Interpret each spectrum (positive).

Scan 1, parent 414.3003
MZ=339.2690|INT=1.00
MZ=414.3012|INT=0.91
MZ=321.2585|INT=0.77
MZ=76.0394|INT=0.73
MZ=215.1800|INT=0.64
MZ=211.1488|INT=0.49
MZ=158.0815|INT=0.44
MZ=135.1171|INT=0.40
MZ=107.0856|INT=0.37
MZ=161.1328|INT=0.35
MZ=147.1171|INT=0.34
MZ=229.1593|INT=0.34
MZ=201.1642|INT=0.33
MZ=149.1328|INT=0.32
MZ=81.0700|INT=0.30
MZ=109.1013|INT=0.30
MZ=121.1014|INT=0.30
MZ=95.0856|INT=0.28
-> Ion formula C26H40NO3+; adduct and structure open. Likely class: Steroids and steroid derivatives. Possibly formed in the source. It comes off at 526 s.
Assigned peaks: 414.3012 = C26H40NO3+ precursor | 339.2690 = C24H35O+ | 321.2585 = C24H33+ | 229.1593 = C16H21O+ | 215.1800 = C16H23+ | 211.1488 = C16H19+ | 201.1642 = C15H21+ | 161.1328 = C12H17+ | 158.0815 = C7H12NO3+ | 149.1328 = C11H17+ | 147.1171 = C11H15+ | 135.1171 = C10H15+ | 121.1014 = C9H13+ | 109.1013 = C8H13+ | 107.0856 = C8H11+ | 95.0856 = C7H11+ | 81.0700 = C6H9+ | 76.0394 = C2H6NO2+

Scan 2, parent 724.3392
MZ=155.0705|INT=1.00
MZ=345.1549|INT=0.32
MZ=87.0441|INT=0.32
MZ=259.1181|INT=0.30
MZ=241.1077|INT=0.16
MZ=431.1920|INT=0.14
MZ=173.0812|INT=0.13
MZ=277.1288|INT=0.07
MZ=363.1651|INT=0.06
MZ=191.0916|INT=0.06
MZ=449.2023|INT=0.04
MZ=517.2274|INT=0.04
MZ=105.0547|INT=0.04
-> C32H54NO17+; most likely C32H50O17 as [M+NH4]+. No structure assigned. Likely class: Carboxylic acids and derivatives. It comes off at 527 s.
Assigned peaks: 517.2274 = C24H37O12+ | 449.2023 = C20H33O11+ | 431.1920 = C20H31O10+ | 363.1651 = C16H27O9+ | 345.1549 = C16H25O8+ | 277.1288 = C12H21O7+ | 259.1181 = C12H19O6+ | 241.1077 = C12H17O5+ | 191.0916 = C8H15O5+ | 173.0812 = C8H13O4+ | 155.0705 = C8H11O3+ | 105.0547 = C4H9O3+ | 87.0441 = C4H7O2+
Candidates for C32H50O17 [M+NH4]+, with the chance of each: CC(O)CC(=O)OC(C)CC(=O)OC(C)CC(=O)OC(C)CC(=O)OC(C)CC(=O)OC(C)CC(=O)OC(C)CC(=O)OC(C)CC(=O)O (in silico): 0.24 | none of these: 0.76

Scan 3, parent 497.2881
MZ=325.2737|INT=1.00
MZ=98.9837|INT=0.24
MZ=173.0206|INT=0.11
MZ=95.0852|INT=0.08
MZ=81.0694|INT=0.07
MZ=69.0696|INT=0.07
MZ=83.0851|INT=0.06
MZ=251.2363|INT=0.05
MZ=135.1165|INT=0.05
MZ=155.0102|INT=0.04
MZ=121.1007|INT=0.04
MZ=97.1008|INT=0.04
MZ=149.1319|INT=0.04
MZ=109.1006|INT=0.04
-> C23H46O9P+; most likely C23H45O9P as [M+H]+. No structure assigned. It comes off at 530 s.
Assigned peaks: 325.2737 = C20H37O3+ | 251.2363 = C17H31O+ | 173.0206 = C3H10O6P+ | 155.0102 = C3H8O5P+ | 149.1319 = C11H17+ | 135.1165 = C10H15+ | 121.1007 = C9H13+ | 98.9837 = H4O4P+ | 97.1008 = C7H13+ | 95.0852 = C7H11+ | 83.0851 = C6H11+ | 81.0694 = C6H9+ | 69.0696 = C5H9+

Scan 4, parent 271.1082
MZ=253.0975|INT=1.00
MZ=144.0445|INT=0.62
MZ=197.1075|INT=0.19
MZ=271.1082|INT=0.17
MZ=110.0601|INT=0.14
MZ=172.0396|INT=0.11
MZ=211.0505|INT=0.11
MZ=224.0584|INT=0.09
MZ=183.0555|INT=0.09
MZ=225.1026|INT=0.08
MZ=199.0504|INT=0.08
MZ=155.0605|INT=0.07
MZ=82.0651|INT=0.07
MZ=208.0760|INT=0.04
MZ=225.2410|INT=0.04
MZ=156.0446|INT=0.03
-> C15H15N2O3+; most likely C15H14N2O3 as [M+H]+. No structure assigned. It comes off at 531 s.
Assigned peaks: 271.1082 = C15H15N2O3+ precursor | 253.0975 = C15H13N2O2+ | 225.1026 = C14H13N2O+ | 211.0505 = C12H7N2O2+ | 199.0504 = C11H7N2O2+ | 197.1075 = C13H13N2+ | 183.0555 = C11H7N2O+ | 172.0396 = C10H6NO2+ | 155.0605 = C10H7N2+ | 144.0445 = C9H6NO+ | 110.0601 = C6H8NO+ | 82.0651 = C5H8N+
Candidates for C15H14N2O3 [M+H]+, with the chance of each: 5-(1H-indol-3-yl)-2-propyl-1,3-oxazole-4-carboxylic acid, CCCc1nc(C(=O)O)c(-c2c[nH]c3ccccc23)o1: 0.44 | none of these: 0.56

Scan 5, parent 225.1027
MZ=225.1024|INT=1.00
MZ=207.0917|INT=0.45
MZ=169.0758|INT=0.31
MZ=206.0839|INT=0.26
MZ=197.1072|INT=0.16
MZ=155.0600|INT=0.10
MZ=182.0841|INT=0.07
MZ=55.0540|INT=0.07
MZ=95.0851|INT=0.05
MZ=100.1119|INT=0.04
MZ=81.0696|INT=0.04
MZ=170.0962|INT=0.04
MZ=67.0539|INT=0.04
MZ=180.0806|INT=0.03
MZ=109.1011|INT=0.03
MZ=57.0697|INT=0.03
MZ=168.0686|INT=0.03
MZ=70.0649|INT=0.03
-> Ion formula C14H13N2O+; adduct and structure open. It comes off at 531 s.
Assigned peaks: 225.1024 = C14H13N2O+ precursor | 207.0917 = C14H11N2+ | 206.0839 = C14H10N2+• | 197.1072 = C13H13N2+ | 182.0841 = C12H10N2+• | 180.0806 = C13H10N+ | 170.0962 = C12H12N+ | 169.0758 = C11H9N2+ | 155.0600 = C10H7N2+ | 81.0696 = C6H9+ | 70.0649 = C4H8N+ | 67.0539 = C5H7+ | 55.0540 = C4H7+

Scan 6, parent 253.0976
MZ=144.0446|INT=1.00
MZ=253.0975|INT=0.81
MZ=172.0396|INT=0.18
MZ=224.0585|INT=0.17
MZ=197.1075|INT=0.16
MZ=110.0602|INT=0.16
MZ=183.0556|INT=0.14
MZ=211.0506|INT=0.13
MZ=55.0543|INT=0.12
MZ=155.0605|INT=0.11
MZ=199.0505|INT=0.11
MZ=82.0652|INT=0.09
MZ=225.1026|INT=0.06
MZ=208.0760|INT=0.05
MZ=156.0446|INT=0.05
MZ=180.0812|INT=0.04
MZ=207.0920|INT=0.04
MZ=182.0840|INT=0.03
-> Ion formula C15H13N2O2+; adduct and structure open. It comes off at 531 s.
Assigned peaks: 253.0975 = C15H13N2O2+ precursor | 225.1026 = C14H13N2O+ | 224.0585 = C13H8N2O2+• | 211.0506 = C12H7N2O2+ | 208.0760 = C14H10NO+ | 207.0920 = C14H11N2+ | 199.0505 = C11H7N2O2+ | 197.1075 = C13H13N2+ | 183.0556 = C11H7N2O+ | 180.0812 = C13H10N+ | 172.0396 = C10H6NO2+ | 156.0446 = C10H6NO+ | 155.0605 = C10H7N2+ | 144.0446 = C9H6NO+ | 110.0602 = C6H8NO+ | 82.0652 = C5H8N+ | 55.0543 = C4H7+

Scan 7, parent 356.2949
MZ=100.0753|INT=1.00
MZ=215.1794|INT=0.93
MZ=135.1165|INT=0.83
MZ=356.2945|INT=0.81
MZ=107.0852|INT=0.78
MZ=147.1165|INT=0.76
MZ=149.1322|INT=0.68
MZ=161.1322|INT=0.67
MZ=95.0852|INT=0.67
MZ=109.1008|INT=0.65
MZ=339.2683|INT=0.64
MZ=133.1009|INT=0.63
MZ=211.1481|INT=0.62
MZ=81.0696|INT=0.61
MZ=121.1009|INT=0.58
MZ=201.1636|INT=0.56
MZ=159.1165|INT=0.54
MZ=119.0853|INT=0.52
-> C24H38NO+; most likely C24H41NO3 as [M+H-2H2O]+. No structure assigned. Likely class: Steroids and steroid derivatives. It comes off at 532 s.
Assigned peaks: 356.2945 = C24H38NO+ precursor | 339.2683 = C24H35O+ | 215.1794 = C16H23+ | 211.1481 = C16H19+ | 201.1636 = C15H21+ | 161.1322 = C12H17+ | 159.1165 = C12H15+ | 149.1322 = C11H17+ | 147.1165 = C11H15+ | 135.1165 = C10H15+ | 133.1009 = C10H13+ | 121.1009 = C9H13+ | 119.0853 = C9H11+ | 109.1008 = C8H13+ | 107.0852 = C8H11+ | 100.0753 = C5H10NO+ | 95.0852 = C7H11+ | 81.0696 = C6H9+
Candidates, with the chance of each: CC(CCC(N)=O)C1CCC2C3CC(O)C4CC(O)CCC4(C)C3CCC12C as [M+H-2H2O]+ (in silico): 0.08 | CC(CCC(N)=O)C1CCC2C3C(O)CC4CC(O)CCC4(C)C3CCC12C as [M+H-2H2O]+: 0.04 | CC(CCC(N)=O)C1CCC2C3CC=C4CC(O)CCC4(C)C3CCC12C as [M+H-H2O]+: 0.03 | none of these: 0.85

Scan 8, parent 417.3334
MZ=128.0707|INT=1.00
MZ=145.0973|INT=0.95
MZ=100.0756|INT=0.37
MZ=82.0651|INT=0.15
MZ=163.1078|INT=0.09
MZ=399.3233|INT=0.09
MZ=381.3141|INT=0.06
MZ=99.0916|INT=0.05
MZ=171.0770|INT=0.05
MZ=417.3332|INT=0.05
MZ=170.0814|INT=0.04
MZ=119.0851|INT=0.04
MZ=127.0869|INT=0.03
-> Best formula C22H44N2O5 as [M+H]+; not identified further. It comes off at 533 s.
Assigned peaks: 417.3332 = C22H45N2O5+ precursor | 399.3233 = C22H43N2O4+ | 171.0770 = C7H11N2O3+ | 163.1078 = C6H15N2O3+ | 145.0973 = C6H13N2O2+ | 128.0707 = C6H10NO2+ | 100.0756 = C5H10NO+ | 99.0916 = C5H11N2+ | 82.0651 = C5H8N+

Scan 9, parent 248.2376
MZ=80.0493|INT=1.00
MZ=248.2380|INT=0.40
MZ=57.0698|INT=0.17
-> Ion formula C17H30N+; adduct and structure open. Likely class: Pyridines and derivatives. It comes off at 533 s.
Assigned peaks: 248.2380 = C17H30N+ precursor | 80.0493 = C5H6N+ | 57.0698 = C4H9+

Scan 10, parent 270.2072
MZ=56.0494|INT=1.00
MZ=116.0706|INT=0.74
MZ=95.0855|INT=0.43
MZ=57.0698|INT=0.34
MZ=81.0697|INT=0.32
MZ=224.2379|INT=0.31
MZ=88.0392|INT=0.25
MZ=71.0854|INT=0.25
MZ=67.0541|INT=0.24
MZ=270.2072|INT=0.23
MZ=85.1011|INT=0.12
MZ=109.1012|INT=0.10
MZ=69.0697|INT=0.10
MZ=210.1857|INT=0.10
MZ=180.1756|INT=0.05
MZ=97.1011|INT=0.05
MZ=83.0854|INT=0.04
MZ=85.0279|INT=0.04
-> Level 3: related to the [M+H-H2O]+ ion of Thr-C10:0, CCCCCCCCCC(=O)NC(C(=O)O)C(C)O, with +CH2 (+14.0157 Da). That gives C15H28NO3+. Treat the relationship as a lead only. It comes off at 533 s.
Assigned peaks: 270.2072 = C15H28NO3+ precursor | 116.0706 = C5H10NO2+ | 109.1012 = C8H13+ | 97.1011 = C7H13+ | 95.0855 = C7H11+ | 88.0392 = C3H6NO2+ | 85.1011 = C6H13+ | 85.0279 = C4H5O2+ | 83.0854 = C6H11+ | 81.0697 = C6H9+ | 71.0854 = C5H11+ | 69.0697 = C5H9+ | 67.0541 = C5H7+ | 57.0698 = C4H9+ | 56.0494 = C3H6N+

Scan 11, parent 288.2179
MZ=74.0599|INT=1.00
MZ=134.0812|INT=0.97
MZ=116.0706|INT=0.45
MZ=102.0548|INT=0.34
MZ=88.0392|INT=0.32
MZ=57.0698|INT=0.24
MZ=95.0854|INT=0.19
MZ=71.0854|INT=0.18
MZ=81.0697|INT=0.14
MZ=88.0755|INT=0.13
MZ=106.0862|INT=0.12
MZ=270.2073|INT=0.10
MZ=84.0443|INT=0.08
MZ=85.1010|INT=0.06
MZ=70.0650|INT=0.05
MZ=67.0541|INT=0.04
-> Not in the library, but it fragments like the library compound (CCCCCCCCCC(=O)NC(CCO)C(=O)O) offset by +14.0157 = +CH2. That gives C15H29NO4 ([M+H]+). Probably one more CH2 (methylated form or homolog); the site is not known. Treat the relationship as a lead only. It comes off at 534 s.
Assigned peaks: 270.2073 = C15H28NO3+ | 134.0812 = C5H12NO3+ | 116.0706 = C5H10NO2+ | 102.0548 = C4H8NO2+ | 95.0854 = C7H11+ | 88.0755 = C4H10NO+ | 88.0392 = C3H6NO2+ | 85.1010 = C6H13+ | 84.0443 = C4H6NO+ | 81.0697 = C6H9+ | 74.0599 = C3H8NO+ | 71.0854 = C5H11+ | 70.0650 = C4H8N+ | 67.0541 = C5H7+ | 57.0698 = C4H9+

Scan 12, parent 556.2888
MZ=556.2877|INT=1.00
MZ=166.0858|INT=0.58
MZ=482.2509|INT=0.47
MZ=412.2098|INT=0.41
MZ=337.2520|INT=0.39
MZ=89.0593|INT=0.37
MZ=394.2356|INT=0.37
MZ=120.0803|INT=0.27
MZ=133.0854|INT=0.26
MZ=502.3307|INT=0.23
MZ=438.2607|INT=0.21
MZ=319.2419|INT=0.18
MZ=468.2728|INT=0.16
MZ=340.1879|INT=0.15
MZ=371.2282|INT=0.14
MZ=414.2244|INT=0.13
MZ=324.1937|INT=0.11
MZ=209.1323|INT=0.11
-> C29H43NNaO8+; most likely C29H43NO8 as [M+Na]+. No structure assigned. It comes off at 535 s.
Assigned peaks: 556.2877 = C29H43NNaO8+ precursor | 482.2509 = C26H37NNaO6+ | 438.2607 = C25H37NNaO4+ | 414.2244 = C22H33NNaO5+ | 412.2098 = C22H31NNaO5+ | 394.2356 = C23H33NNaO3+ | 340.1879 = C19H27NNaO3+ | 337.2520 = C24H33O+ | 324.1937 = C19H27NNaO2+ | 319.2419 = C24H31+ | 209.1323 = C16H17+ | 166.0858 = C9H12NO2+ | 120.0803 = C8H10N+

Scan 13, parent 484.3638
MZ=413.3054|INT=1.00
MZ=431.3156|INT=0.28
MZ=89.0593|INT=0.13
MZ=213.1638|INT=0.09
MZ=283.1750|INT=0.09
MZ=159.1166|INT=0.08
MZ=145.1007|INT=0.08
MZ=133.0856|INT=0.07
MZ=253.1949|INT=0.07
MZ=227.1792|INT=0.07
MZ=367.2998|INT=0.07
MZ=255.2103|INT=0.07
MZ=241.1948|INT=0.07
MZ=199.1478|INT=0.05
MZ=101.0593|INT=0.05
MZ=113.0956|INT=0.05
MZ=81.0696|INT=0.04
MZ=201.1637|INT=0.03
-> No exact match. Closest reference: trihydroxycholestanoic acid, CC(CCCC(C)C1CCC2C3C(O)CC4CC(O)CCC4(C)C3CC(O)C12C)C(=O)O ([M+NH4]+ 468.3684), shifted by +15.9949 (+O). That gives C27H46O6 ([M+NH4]+). Most simply an extra oxygen (hydroxylated or oxidized form), position undetermined. Treat the relationship as a lead only. It comes off at 536 s.
Assigned peaks: 431.3156 = C27H43O4+ | 413.3054 = C27H41O3+ | 255.2103 = C19H27+ | 253.1949 = C19H25+ | 241.1948 = C18H25+ | 227.1792 = C17H23+ | 213.1638 = C16H21+ | 201.1637 = C15H21+ | 199.1478 = C15H19+ | 159.1166 = C12H15+ | 145.1007 = C11H13+ | 113.0956 = C7H13O+ | 81.0696 = C6H9+

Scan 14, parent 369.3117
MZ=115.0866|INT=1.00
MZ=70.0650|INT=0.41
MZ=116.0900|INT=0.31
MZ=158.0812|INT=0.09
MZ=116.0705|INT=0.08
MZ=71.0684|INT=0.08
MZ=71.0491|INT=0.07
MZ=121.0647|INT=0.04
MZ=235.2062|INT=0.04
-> Ion formula C21H41N2O3+; adduct and structure open. It comes off at 537 s.
Assigned peaks: 235.2062 = C16H27O+ | 158.0812 = C7H12NO3+ | 121.0647 = C8H9O+ | 116.0705 = C5H10NO2+ | 115.0866 = C5H11N2O+ | 71.0491 = C4H7O+ | 70.0650 = C4H8N+

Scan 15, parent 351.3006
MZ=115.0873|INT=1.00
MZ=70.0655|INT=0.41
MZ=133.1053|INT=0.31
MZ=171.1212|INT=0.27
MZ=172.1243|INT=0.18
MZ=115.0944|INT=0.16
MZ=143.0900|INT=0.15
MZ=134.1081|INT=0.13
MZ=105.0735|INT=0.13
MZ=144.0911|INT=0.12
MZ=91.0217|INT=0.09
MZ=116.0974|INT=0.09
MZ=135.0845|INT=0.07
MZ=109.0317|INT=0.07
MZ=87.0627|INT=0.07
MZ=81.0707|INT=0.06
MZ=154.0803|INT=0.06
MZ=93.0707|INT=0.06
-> Ion formula C21H39N2O2+; adduct and structure open. This ion alone may not settle the call. It comes off at 538 s.
Assigned peaks: 172.1243 = C13H16+• | 115.0873 = C5H11N2O+ | 93.0707 = C7H9+ | 81.0707 = C6H9+ | 70.0655 = C4H8N+

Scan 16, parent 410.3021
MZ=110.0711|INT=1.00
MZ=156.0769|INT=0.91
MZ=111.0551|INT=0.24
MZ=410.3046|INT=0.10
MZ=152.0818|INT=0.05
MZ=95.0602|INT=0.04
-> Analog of 3-hydroxytetradecanoyl histidine (CCCCCCCCCCCC(O)CC(=O)NC(Cc1c[nH]cn1)C(=O)O); mass difference +28.0313, +C2H4. That gives C22H39N3O4 ([M+H]+). Suggests C2H4 more (chain two carbons longer, or two methyls). It comes off at 542 s.
Assigned peaks: 410.3046 = C22H40N3O4+ precursor | 156.0769 = C6H10N3O2+ | 152.0818 = C7H10N3O+ | 111.0551 = C5H7N2O+ | 110.0711 = C5H8N3+ | 95.0602 = C5H7N2+

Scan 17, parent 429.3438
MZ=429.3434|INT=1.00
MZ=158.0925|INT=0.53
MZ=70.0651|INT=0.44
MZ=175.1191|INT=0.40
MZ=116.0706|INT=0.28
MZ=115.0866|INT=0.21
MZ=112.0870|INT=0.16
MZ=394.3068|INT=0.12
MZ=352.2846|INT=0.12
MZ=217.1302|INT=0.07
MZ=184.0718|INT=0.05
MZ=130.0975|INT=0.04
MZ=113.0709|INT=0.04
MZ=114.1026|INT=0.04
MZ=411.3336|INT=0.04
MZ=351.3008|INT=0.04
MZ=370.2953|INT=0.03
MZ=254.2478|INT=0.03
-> C22H45N4O4+; most likely C22H44N4O4 as [M+H]+. No structure assigned. Likely class: Carboxylic acids and derivatives. It comes off at 543 s.
Assigned peaks: 429.3434 = C22H45N4O4+ precursor | 411.3336 = C22H43N4O3+ | 394.3068 = C22H40N3O3+ | 370.2953 = C21H40NO4+ | 352.2846 = C21H38NO3+ | 351.3008 = C21H39N2O2+ | 254.2478 = C16H32NO+ | 217.1302 = C8H17N4O3+ | 184.0718 = C7H10N3O3+ | 175.1191 = C6H15N4O2+ | 158.0925 = C6H12N3O2+ | 130.0975 = C5H12N3O+ | 116.0706 = C5H10NO2+ | 115.0866 = C5H11N2O+ | 114.1026 = C5H12N3+ | 113.0709 = C5H9N2O+ | 112.0870 = C5H10N3+ | 70.0651 = C4H8N+
Candidates for C22H44N4O4 [M+H]+, with the chance of each: 3-hydroxyhexadecanoyl arginine, CCCCCCCCCCCCCC(O)CC(=O)NC(CCCNC(=N)N)C(=O)O (in silico): 0.12 | none of these: 0.88

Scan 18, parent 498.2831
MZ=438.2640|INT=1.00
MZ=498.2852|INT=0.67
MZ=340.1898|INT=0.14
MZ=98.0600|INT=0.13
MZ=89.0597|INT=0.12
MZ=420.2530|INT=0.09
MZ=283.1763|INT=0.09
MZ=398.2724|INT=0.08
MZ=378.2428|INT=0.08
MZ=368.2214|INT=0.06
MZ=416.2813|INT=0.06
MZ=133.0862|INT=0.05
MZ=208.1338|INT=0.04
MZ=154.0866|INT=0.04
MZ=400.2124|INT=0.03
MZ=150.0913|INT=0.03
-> C27H41NNaO6+; most likely C27H41NO6 as [M+Na]+. No structure assigned. It comes off at 545 s.
Assigned peaks: 498.2852 = C27H41NNaO6+ precursor | 438.2640 = C27H36NO4+ | 420.2530 = C27H34NO3+ | 416.2813 = C25H38NO4+ | 378.2428 = C25H32NO2+ | 368.2214 = C23H30NO3+ | 98.0600 = C5H8NO+
Candidates for C27H41NO6 [M+Na]+, with the chance of each: CC(=O)OC(C)C=CC(=O)NC1CC(C)C(CC=C(C)C=CC2CC3(CCO2)OC3C)OC1C: 0.04 | CC(=O)CC1CC2(CO2)CC(C=CC(C)=CCC2OC(C)C(NC(=O)C=CC(C)O)CC2C)O1: 0.04 | CC(=O)OC(C)C=CC(=O)NC1CCC(CC=C(C)C=CC2OC(C)(C)CC3(CO3)C2O)CC1: 0.04 | none of these: 0.88

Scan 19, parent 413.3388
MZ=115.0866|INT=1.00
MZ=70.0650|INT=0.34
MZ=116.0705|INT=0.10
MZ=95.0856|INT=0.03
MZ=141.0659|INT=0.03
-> C23H45N2O4+; most likely C23H44N2O4 as [M+H]+. No structure assigned. Likely class: Carboxylic acids and derivatives. It comes off at 546 s.
Assigned peaks: 116.0705 = C5H10NO2+ | 115.0866 = C5H11N2O+ | 70.0650 = C4H8N+

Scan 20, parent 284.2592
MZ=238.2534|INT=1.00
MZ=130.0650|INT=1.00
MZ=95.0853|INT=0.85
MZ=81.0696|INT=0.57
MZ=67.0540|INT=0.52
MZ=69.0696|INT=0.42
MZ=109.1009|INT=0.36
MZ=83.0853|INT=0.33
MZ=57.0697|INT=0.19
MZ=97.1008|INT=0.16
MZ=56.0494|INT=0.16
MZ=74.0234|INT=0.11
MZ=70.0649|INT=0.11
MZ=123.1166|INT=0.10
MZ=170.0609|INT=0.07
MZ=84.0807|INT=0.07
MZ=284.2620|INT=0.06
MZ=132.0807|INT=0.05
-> C17H34NO2+; most likely C17H33NO2 as [M+H]+. No structure assigned. It comes off at 547 s.
Assigned peaks: 238.2534 = C16H32N+ | 123.1166 = C9H15+ | 109.1009 = C8H13+ | 97.1008 = C7H13+ | 95.0853 = C7H11+ | 84.0807 = C5H10N+ | 83.0853 = C6H11+ | 81.0696 = C6H9+ | 74.0234 = C2H4NO2+ | 70.0649 = C4H8N+ | 69.0696 = C5H9+ | 67.0540 = C5H7+ | 57.0697 = C4H9+ | 56.0494 = C3H6N+
Candidates for C17H33NO2 [M+H]+, with the chance of each: CCCCCCCCCCCC1CCCC(C(=O)O)N1 (in silico): 0.09 | CCCCCCC=CCCCCCCCC(N)C(=O)O (in silico): 0.08 | 5-dodecylpyrrolidine-2-carboxylic acid, CCCCCCCCCCCCC1CCC(C(=O)O)N1: 0.08 | none of these: 0.75

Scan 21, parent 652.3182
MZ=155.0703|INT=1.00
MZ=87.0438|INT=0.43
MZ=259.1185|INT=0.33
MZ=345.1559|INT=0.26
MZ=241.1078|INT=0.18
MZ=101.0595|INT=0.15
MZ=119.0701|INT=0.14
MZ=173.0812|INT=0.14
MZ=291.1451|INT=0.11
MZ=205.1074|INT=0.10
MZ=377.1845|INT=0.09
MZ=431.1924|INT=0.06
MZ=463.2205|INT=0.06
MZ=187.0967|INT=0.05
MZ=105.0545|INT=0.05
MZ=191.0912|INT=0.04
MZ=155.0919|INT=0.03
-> C29H50NO15+; most likely C29H46O15 as [M+NH4]+. No structure assigned. Likely class: Carboxylic acids and derivatives. It comes off at 548 s.
Assigned peaks: 431.1924 = C20H31O10+ | 345.1559 = C16H25O8+ | 259.1185 = C12H19O6+ | 241.1078 = C12H17O5+ | 205.1074 = C9H17O5+ | 187.0967 = C9H15O4+ | 173.0812 = C8H13O4+ | 155.0703 = C8H11O3+ | 119.0701 = C5H11O3+ | 105.0545 = C4H9O3+ | 101.0595 = C5H9O2+ | 87.0438 = C4H7O2+
Candidates for C29H46O15 [M+NH4]+, with the chance of each: COC(=O)CC(C)OC(=O)CC(C)OC(=O)CC(C)OC(=O)CC(C)OC(=O)CC(C)OC(=O)CC(C)OC(=O)CC(C)O (in silico): 0.15 | none of these: 0.85

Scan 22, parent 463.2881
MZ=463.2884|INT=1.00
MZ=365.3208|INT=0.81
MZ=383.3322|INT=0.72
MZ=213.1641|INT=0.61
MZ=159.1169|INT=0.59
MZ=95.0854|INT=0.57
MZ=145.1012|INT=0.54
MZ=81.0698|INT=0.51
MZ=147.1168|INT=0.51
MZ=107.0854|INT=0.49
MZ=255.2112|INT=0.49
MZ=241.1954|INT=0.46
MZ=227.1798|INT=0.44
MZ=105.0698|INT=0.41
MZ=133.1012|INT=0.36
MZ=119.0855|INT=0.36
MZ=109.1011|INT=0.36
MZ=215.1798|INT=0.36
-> C27H43O4S+; most likely C27H46O6S as [M+H-2H2O]+. No structure assigned. Likely class: Steroids and steroid derivatives. It comes off at 550 s.
Assigned peaks: 463.2884 = C27H43O4S+ precursor | 383.3322 = C27H43O+ | 365.3208 = C27H41+ | 255.2112 = C19H27+ | 241.1954 = C18H25+ | 227.1798 = C17H23+ | 215.1798 = C16H23+ | 213.1641 = C16H21+ | 159.1169 = C12H15+ | 147.1168 = C11H15+ | 145.1012 = C11H13+ | 133.1012 = C10H13+ | 119.0855 = C9H11+ | 109.1011 = C8H13+ | 107.0854 = C8H11+ | 105.0698 = C8H9+ | 95.0854 = C7H11+ | 81.0698 = C6H9+

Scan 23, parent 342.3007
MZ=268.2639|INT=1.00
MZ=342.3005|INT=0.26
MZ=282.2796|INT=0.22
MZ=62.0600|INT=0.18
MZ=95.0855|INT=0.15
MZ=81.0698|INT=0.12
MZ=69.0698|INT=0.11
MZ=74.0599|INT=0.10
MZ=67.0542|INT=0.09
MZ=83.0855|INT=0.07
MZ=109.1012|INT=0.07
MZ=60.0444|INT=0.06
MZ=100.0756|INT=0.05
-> Ion formula C20H40NO3+; adduct and structure open. It comes off at 551 s.
Assigned peaks: 342.3005 = C20H40NO3+ precursor | 282.2796 = C18H36NO+ | 268.2639 = C17H34NO+ | 109.1012 = C8H13+ | 100.0756 = C5H10NO+ | 95.0855 = C7H11+ | 83.0855 = C6H11+ | 81.0698 = C6H9+ | 74.0599 = C3H8NO+ | 69.0698 = C5H9+ | 67.0542 = C5H7+ | 62.0600 = C2H8NO+ | 60.0444 = C2H6NO+

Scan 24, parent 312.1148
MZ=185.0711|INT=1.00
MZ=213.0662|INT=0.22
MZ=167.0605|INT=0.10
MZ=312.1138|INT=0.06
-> C20H14N3O+; most likely C20H13N3O as [M+H]+. No structure assigned. It comes off at 555 s.
Assigned peaks: 312.1138 = C20H14N3O+ precursor | 185.0711 = C11H9N2O+ | 167.0605 = C11H7N2+
Candidates for C20H13N3O [M+H]+, with the chance of each: (1H-Indol-3-yl)(9H-pyrido[3,4-b]indol-1-yl)methanone, O=C(c1c[nH]c2ccccc12)c1nccc2c1[nH]c1ccccc12: 0.16 | Marinoquinoline F, O=C(c1c[nH]c2ccccc12)c1nc2ccccc2c2cc[nH]c12: 0.10 | none of these: 0.74

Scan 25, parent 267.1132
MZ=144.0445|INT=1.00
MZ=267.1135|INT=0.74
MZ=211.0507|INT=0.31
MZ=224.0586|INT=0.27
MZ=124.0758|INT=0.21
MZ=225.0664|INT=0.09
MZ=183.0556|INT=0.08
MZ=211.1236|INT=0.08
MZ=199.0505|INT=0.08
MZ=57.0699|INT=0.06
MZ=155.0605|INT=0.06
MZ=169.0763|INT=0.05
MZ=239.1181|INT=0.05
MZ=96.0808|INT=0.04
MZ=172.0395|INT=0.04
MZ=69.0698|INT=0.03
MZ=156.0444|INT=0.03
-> Ion formula C16H15N2O2+; adduct and structure open. It comes off at 557 s.
Assigned peaks: 267.1135 = C16H15N2O2+ precursor | 239.1181 = C15H15N2O+ | 225.0664 = C13H9N2O2+ | 224.0586 = C13H8N2O2+• | 211.1236 = C14H15N2+ | 211.0507 = C12H7N2O2+ | 199.0505 = C11H7N2O2+ | 183.0556 = C11H7N2O+ | 169.0763 = C11H9N2+ | 155.0605 = C10H7N2+ | 144.0445 = C9H6NO+ | 124.0758 = C7H10NO+ | 96.0808 = C6H10N+ | 57.0699 = C4H9+

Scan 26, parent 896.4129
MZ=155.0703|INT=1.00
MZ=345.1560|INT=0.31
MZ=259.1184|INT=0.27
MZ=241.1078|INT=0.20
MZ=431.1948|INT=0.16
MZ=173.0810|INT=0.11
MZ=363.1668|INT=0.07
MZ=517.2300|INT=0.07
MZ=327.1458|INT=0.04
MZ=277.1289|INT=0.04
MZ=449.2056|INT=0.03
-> Ion formula C40H66NO21+; adduct and structure open. Likely class: Carboxylic acids and derivatives. It comes off at 558 s.
Assigned peaks: 517.2300 = C24H37O12+ | 431.1948 = C23H29NO7+• | 345.1560 = C19H23NO5+• | 259.1184 = C12H19O6+ | 241.1078 = C12H17O5+ | 173.0810 = C8H13O4+ | 155.0703 = C8H11O3+

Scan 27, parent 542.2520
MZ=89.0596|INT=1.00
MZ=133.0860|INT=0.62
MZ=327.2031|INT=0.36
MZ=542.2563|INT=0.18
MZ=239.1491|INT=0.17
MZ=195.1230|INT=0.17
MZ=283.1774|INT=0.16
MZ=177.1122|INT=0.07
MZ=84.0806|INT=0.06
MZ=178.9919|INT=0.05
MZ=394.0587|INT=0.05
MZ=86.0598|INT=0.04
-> Ion formula C28H41KNO7+; adduct and structure open. This ion alone may not settle the call. It comes off at 559 s.
Assigned peaks: 542.2563 = C28H41KNO7+ precursor | 327.2031 = C17H29NO5+• | 283.1774 = C15H25NO4+• | 239.1491 = C10H23O6+ | 195.1230 = C8H19O5+ | 86.0598 = C4H8NO+ | 84.0806 = C5H10N+

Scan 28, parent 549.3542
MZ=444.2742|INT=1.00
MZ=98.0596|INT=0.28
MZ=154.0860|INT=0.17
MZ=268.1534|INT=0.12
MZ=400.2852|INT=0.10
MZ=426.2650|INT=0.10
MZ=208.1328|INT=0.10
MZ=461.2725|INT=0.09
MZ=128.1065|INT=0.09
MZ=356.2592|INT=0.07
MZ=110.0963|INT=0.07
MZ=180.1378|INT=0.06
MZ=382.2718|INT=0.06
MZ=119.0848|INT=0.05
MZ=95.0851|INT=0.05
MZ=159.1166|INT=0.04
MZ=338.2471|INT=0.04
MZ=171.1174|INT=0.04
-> Ion formula C30H49N2O7+; adduct and structure open. It comes off at 559 s.
Assigned peaks: 444.2742 = C26H38NO5+ | 400.2852 = C25H38NO3+ | 356.2592 = C23H34NO2+ | 268.1534 = C14H22NO4+ | 208.1328 = C12H18NO2+ | 180.1378 = C11H18NO+ | 159.1166 = C12H15+ | 154.0860 = C8H12NO2+ | 128.1065 = C7H14NO+ | 119.0848 = C9H11+ | 110.0963 = C7H12N+ | 98.0596 = C5H8NO+ | 95.0851 = C7H11+

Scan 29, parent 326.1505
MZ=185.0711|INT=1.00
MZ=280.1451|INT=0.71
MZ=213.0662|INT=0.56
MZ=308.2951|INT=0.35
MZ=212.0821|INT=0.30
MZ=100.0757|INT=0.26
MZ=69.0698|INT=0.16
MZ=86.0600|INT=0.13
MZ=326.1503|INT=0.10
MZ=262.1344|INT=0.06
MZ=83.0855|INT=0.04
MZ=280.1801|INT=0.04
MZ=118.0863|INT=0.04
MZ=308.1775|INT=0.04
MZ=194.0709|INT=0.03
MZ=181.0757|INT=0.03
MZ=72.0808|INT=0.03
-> C18H20N3O3+; most likely C18H19N3O3 as [M+H]+. No structure assigned. It comes off at 559 s.
Assigned peaks: 326.1503 = C18H20N3O3+ precursor | 280.1451 = C17H18N3O+ | 262.1344 = C17H16N3+ | 213.0662 = C12H9N2O2+ | 212.0821 = C12H10N3O+ | 185.0711 = C11H9N2O+ | 100.0757 = C5H10NO+ | 86.0600 = C4H8NO+ | 83.0855 = C6H11+ | 69.0698 = C5H9+

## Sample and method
Organism or sample type: Burkholderia
Instrument: Orbitrap ID-X
Study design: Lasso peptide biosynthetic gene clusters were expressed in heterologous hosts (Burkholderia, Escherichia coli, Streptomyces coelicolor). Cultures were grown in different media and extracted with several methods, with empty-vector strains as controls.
Sample metadata: method: Orbitrap ID-X LC-MS/MS; medium: 2S4G; extract: methanol pellet extraction
Data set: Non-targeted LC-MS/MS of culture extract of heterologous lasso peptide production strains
